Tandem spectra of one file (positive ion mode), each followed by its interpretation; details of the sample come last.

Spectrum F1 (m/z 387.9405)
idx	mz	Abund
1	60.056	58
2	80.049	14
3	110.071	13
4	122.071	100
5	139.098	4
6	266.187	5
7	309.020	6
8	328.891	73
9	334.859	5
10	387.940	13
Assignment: Likely formula C11H11Br2N5O ([M+H]+, ion C11H12Br2N5O+). Class: Carboxylic acids and derivatives. RT 11.8 min.
Ranked candidates for C11H11Br2N5O [M+H]+: NC1=NC2C(=CCCNC(=O)c3cc(Br)c(Br)n32)N1 (22%) | Dibromophakellin - CASMI2016 Category 1 - Challenge 6, NC1=NC2n3c(cc(Br)c3Br)C(=O)N3CCCC23N1 (21%) | Oroidin - CASMI2016 Category 1 - Challenge 7, Nc1nc(C=CCNC(=O)c2cc(Br)c(Br)[nH]2)c[nH]1 (6%) | other (51%)
Assigned peaks: 80.049: C5H6N+ | 110.071: C5H8N3+ | 122.071: C6H8N3+ | 139.098: C6H11N4+ | 328.891: C10H7Br2N2O+ (loss of CH5N3) | 387.940: C11H12Br2N5O+ precursor

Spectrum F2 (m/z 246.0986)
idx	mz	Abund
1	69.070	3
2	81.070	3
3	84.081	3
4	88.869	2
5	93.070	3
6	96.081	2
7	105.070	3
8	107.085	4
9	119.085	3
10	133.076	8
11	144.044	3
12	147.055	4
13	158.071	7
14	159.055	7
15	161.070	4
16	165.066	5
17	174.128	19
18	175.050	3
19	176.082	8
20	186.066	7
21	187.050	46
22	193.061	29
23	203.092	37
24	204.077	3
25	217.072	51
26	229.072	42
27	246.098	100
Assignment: Ion formula C11H12N5O2+; adduct and structure open. RT 7.8 min.
Assigned peaks: 69.070: C5H9+ | 81.070: C6H9+ | 93.070: C7H9+ | 105.070: C8H9+ | 107.085: C8H11+ | 133.076: C8H9N2+ | 144.044: C9H6NO+ | 147.055: C8H7N2O+ (loss of C3H5N3O) | 158.071: C9H8N3+ (loss of C2H4N2O2) | 159.055: C9H7N2O+ (loss of C2H5N3O) | 161.070: C9H9N2O+ (loss of C2H3N3O) | 165.066: C8H9N2O2+ (loss of C3H3N3) | 175.050: C9H7N2O2+ (loss of C2H5N3) | 176.082: C9H10N3O+ (loss of C2H2N2O) | 186.066: C10H8N3O+ (loss of CH4N2O) | 187.050: C10H7N2O2+ (loss of CH5N3) | 203.092: C10H11N4O+ (loss of HNCO) | 204.077: C10H10N3O2+ (loss of CH2N2) | 217.072: C10H9N4O2+ (loss of CH3N) | 229.072: C11H9N4O2+ (loss of NH3) | 246.098: C11H12N5O2+ precursor

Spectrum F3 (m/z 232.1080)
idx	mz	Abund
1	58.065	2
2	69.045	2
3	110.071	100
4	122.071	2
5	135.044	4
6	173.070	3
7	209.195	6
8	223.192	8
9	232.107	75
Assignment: Likely formula C12H13N3O2 ([M+H]+, ion C12H14N3O2+). Class: Benzodioxoles. RT 11.9 min.
Ranked candidates for C12H13N3O2 [M+H]+: Preclathridine A, Cn1cc(Cc2ccc3c(c2)OCO3)nc1N (21%) | 4-(1,3-benzodioxol-5-ylmethyl)-5-methyl-1H-imidazol-2-amine, Cc1[nH]c(N)nc1Cc1ccc2c(c1)OCO2 (21%) | other (58%)
Assigned peaks: 110.071: C5H8N3+ | 232.107: C12H14N3O2+ precursor

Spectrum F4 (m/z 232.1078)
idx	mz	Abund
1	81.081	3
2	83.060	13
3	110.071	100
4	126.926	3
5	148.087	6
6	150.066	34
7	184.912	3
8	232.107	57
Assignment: Ion formula C12H14N3O2+; adduct and structure open. RT 10.8 min.
Assigned peaks: 83.060: C4H7N2+ | 110.071: C5H8N3+ | 148.087: C8H10N3+ (loss of C4H4O2) | 150.066: C7H8N3O+ (loss of C5H6O) | 232.107: C12H14N3O2+ precursor

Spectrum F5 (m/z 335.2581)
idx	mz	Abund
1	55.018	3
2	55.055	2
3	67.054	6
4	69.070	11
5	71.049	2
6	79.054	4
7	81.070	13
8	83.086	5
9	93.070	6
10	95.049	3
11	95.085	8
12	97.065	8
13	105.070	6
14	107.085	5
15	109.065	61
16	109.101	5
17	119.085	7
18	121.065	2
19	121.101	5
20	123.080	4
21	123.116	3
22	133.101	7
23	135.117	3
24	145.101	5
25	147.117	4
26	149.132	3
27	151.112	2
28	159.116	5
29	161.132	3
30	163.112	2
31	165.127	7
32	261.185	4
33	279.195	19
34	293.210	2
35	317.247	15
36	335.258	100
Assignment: Ion formula C21H35O3+; adduct and structure open. RT 7.8 min.
Assigned peaks: 55.018: C3H3O+ | 67.054: C5H7+ | 69.070: C5H9+ | 79.054: C6H7+ | 81.070: C6H9+ | 83.086: C6H11+ | 93.070: C7H9+ | 95.049: C6H7O+ | 95.085: C7H11+ | 97.065: C6H9O+ | 105.070: C8H9+ | 107.085: C8H11+ | 109.065: C7H9O+ | 109.101: C8H13+ | 119.085: C9H11+ | 121.101: C9H13+ | 123.080: C8H11O+ | 123.116: C9H15+ | 133.101: C10H13+ | 135.117: C10H15+ | 145.101: C11H13+ | 147.117: C11H15+ | 149.132: C11H17+ | 159.116: C12H15+ | 161.132: C12H17+ | 165.127: C11H17O+ | 261.185: C17H25O2+ (loss of C4H10O) | 279.195: C17H27O3+ (loss of C4H8) | 317.247: C21H33O2+ (loss of H2O) | 335.258: C21H35O3+ precursor

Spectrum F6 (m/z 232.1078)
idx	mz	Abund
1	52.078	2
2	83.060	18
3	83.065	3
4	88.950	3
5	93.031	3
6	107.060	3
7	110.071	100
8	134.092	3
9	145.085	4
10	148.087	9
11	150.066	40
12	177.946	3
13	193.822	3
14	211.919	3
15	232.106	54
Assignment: Ion formula C12H14N3O2+; adduct and structure open. RT 11.2 min.
Assigned peaks: 83.060: C4H7N2+ | 110.071: C5H8N3+ | 148.087: C8H10N3+ (loss of C4H4O2) | 150.066: C7H8N3O+ (loss of C5H6O) | 232.106: C12H14N3O2+ precursor

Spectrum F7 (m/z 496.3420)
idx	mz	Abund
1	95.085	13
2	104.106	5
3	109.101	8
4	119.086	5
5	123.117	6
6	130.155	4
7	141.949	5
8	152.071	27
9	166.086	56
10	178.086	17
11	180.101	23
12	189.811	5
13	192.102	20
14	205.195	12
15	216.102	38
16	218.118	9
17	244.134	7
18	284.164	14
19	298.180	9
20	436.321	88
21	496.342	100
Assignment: Ion formula C31H46NO4+; adduct and structure open. RT 8.2 min.
Assigned peaks: 95.085: C7H11+ | 104.106: C5H14NO+ | 109.101: C8H13+ | 119.086: C9H11+ | 123.117: C9H15+ | 152.071: C8H10NO2+ | 166.086: C9H12NO2+ | 178.086: C10H12NO2+ | 180.101: C10H14NO2+ | 192.102: C11H14NO2+ | 205.195: C15H25+ | 216.102: C13H14NO2+ | 218.118: C13H16NO2+ | 284.164: C18H22NO2+ | 298.180: C19H24NO2+ | 436.321: C29H42NO2+ (loss of C2H4O2) | 496.342: C31H46NO4+ precursor

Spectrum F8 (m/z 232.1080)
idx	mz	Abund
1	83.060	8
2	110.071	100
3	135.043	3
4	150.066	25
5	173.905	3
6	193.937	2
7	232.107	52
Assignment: Ion formula C12H14N3O2+; adduct and structure open. RT 10.0 min.
Assigned peaks: 83.060: C4H7N2+ | 110.071: C5H8N3+ | 150.066: C7H8N3O+ (loss of C5H6O) | 232.107: C12H14N3O2+ precursor

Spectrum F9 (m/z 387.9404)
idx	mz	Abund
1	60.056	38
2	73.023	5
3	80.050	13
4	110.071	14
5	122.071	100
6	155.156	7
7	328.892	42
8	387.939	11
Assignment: Likely formula C11H11Br2N5O ([M+H]+, ion C11H12Br2N5O+). Class: Carboxylic acids and derivatives. RT 8.1 min.
Ranked candidates for C11H11Br2N5O [M+H]+: NC1=NC2C(=CCCNC(=O)c3cc(Br)c(Br)n32)N1 (22%) | Dibromophakellin - CASMI2016 Category 1 - Challenge 6, NC1=NC2n3c(cc(Br)c3Br)C(=O)N3CCCC23N1 (21%) | Oroidin - CASMI2016 Category 1 - Challenge 7, Nc1nc(C=CCNC(=O)c2cc(Br)c(Br)[nH]2)c[nH]1 (6%) | other (51%)
Assigned peaks: 80.050: C5H6N+ | 110.071: C5H8N3+ | 122.071: C6H8N3+ | 328.892: C10H7Br2N2O+ (loss of CH5N3) | 387.939: C11H12Br2N5O+ precursor

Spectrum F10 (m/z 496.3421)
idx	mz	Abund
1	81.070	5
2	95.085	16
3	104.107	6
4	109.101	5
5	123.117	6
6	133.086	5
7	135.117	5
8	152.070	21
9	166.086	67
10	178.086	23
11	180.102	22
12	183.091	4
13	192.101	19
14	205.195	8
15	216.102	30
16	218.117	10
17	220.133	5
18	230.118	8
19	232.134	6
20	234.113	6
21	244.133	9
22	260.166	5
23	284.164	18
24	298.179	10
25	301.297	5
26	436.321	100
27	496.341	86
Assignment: Ion formula C31H46NO4+; adduct and structure open. RT 7.8 min.
Assigned peaks: 81.070: C6H9+ | 95.085: C7H11+ | 104.107: C5H14NO+ | 109.101: C8H13+ | 123.117: C9H15+ | 135.117: C10H15+ | 152.070: C8H10NO2+ | 166.086: C9H12NO2+ | 178.086: C10H12NO2+ | 180.102: C10H14NO2+ | 192.101: C11H14NO2+ | 205.195: C15H25+ | 216.102: C13H14NO2+ | 218.117: C13H16NO2+ | 220.133: C13H18NO2+ | 230.118: C14H16NO2+ | 234.113: C13H16NO3+ | 244.133: C15H18NO2+ | 284.164: C18H22NO2+ | 298.179: C19H24NO2+ | 436.321: C29H42NO2+ (loss of C2H4O2) | 496.341: C31H46NO4+ precursor

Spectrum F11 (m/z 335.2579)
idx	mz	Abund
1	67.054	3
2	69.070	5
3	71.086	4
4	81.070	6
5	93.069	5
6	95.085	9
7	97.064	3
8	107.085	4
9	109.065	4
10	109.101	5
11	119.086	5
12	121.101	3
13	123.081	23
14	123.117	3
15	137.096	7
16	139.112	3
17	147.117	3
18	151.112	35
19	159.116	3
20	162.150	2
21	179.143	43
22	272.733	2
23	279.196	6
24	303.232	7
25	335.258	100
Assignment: Ion formula C21H35O3+; adduct and structure open. RT 8.4 min.
Assigned peaks: 67.054: C5H7+ | 69.070: C5H9+ | 71.086: C5H11+ | 81.070: C6H9+ | 93.069: C7H9+ | 95.085: C7H11+ | 97.064: C6H9O+ | 107.085: C8H11+ | 109.065: C7H9O+ | 109.101: C8H13+ | 119.086: C9H11+ | 121.101: C9H13+ | 123.081: C8H11O+ | 123.117: C9H15+ | 137.096: C9H13O+ | 139.112: C9H15O+ | 147.117: C11H15+ | 151.112: C10H15O+ | 159.116: C12H15+ | 179.143: C12H19O+ | 279.196: C17H27O3+ (loss of C4H8) | 303.232: C20H31O2+ (loss of CH4O) | 335.258: C21H35O3+ precursor

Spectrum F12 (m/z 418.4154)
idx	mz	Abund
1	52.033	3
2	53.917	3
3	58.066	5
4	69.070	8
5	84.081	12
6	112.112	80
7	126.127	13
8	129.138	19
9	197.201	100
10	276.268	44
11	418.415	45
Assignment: Likely formula C27H51N3 ([M+H]+, ion C27H52N3+). RT 8.0 min.
Assigned peaks: 58.066: C3H8N+ | 69.070: C5H9+ | 84.081: C5H10N+ | 112.112: C7H14N+ | 126.127: C8H16N+ | 129.138: C7H17N2+ | 197.201: C12H25N2+ | 276.268: C19H34N+ | 418.415: C27H52N3+ precursor

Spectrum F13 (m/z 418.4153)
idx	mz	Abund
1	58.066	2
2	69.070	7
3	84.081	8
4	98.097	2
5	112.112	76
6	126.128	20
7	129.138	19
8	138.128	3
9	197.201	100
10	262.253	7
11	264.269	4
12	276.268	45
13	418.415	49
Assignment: Likely formula C27H51N3 ([M+H]+, ion C27H52N3+). RT 11.9 min.
Assigned peaks: 69.070: C5H9+ | 84.081: C5H10N+ | 112.112: C7H14N+ | 126.128: C8H16N+ | 129.138: C7H17N2+ | 197.201: C12H25N2+ | 262.253: C18H32N+ | 264.269: C18H34N+ | 276.268: C19H34N+ | 418.415: C27H52N3+ precursor

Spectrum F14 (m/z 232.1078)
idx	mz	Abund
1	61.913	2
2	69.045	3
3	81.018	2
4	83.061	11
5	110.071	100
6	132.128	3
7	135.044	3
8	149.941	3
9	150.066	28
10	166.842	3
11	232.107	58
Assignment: Ion formula C12H14N3O2+; adduct and structure open. RT 10.4 min.
Assigned peaks: 83.061: C4H7N2+ | 110.071: C5H8N3+ | 150.066: C7H8N3O+ (loss of C5H6O) | 232.107: C12H14N3O2+ precursor

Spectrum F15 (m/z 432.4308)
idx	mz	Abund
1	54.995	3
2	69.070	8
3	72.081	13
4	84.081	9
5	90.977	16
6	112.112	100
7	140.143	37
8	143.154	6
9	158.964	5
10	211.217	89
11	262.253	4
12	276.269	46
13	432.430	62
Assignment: Likely formula C28H53N3 ([M+H]+, ion C28H54N3+). RT 11.9 min.
Assigned peaks: 69.070: C5H9+ | 72.081: C4H10N+ | 84.081: C5H10N+ | 112.112: C7H14N+ | 140.143: C9H18N+ | 143.154: C8H19N2+ | 211.217: C13H27N2+ | 276.269: C19H34N+ | 432.430: C28H54N3+ precursor

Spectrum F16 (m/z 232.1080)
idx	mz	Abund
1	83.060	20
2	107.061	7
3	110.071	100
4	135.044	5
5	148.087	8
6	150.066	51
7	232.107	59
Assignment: Ion formula C12H14N3O2+; adduct and structure open. RT 11.6 min.
Assigned peaks: 83.060: C4H7N2+ | 107.061: C6H7N2+ | 110.071: C5H8N3+ | 135.044: C8H7O2+ (loss of C4H7N3) | 148.087: C8H10N3+ (loss of C4H4O2) | 150.066: C7H8N3O+ (loss of C5H6O) | 232.107: C12H14N3O2+ precursor

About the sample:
Source given for the study: environmental samples
Instrument: Q Exactive
This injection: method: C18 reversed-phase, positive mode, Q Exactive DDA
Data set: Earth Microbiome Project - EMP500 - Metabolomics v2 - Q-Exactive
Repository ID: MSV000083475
